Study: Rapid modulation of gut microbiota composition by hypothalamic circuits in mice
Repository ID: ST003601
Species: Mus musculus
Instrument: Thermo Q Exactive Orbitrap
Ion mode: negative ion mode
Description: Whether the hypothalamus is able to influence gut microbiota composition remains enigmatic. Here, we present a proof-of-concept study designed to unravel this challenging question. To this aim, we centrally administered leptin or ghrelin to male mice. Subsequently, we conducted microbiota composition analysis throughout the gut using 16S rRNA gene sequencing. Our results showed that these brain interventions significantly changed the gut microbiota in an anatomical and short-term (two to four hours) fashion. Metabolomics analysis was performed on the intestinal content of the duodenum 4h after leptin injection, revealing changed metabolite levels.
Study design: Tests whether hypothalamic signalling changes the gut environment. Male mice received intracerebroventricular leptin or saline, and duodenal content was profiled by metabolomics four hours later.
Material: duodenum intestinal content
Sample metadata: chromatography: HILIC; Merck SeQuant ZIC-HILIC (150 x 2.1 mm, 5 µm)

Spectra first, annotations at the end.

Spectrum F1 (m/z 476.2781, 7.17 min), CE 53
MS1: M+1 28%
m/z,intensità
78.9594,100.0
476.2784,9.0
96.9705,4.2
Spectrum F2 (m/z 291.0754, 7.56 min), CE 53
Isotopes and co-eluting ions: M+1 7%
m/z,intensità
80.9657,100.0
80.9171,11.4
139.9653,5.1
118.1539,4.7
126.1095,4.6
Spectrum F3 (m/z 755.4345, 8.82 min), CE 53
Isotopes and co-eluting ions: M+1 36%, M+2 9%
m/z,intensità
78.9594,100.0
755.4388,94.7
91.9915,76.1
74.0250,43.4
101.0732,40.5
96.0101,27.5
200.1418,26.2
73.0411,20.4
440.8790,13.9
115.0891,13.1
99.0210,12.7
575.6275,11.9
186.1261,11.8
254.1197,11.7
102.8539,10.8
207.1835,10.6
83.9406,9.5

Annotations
F1 (476.2781): C23H43NO7P-; most likely C23H44NO7P as [M-H]-. No structure assigned. Likely class: Glycerophospholipids. Confidence 0.95.
Candidates for C23H44NO7P [M-H]-, with the chance of each: GP-NAE 18:2, CCCCCC=CCC=CCCCCCCCC(=O)NCCOP(=O)(O)OCC(O)CO: 46%; CCCCCC=CCC=CCCCCCCCC(=O)C(CN)OP(=O)(O)OCC(O)CO: 11%; none of these: 43%
Fragment ions: 476.2784 = C23H43NO7P- (precursor); 96.9705 = H2O4P-; 78.9594 = O3P-
F2 (291.0754): Composition C8H19O9S-; not identified further.
Fragment ions: 80.9657 = HO3S-
F3 (755.4345): Formula only (level 4): C39H59F2N8O3P, [M-H]-.
Fragment ions: 755.4388 = C39H58F2N8O3P- (precursor); 78.9594 = O3P-
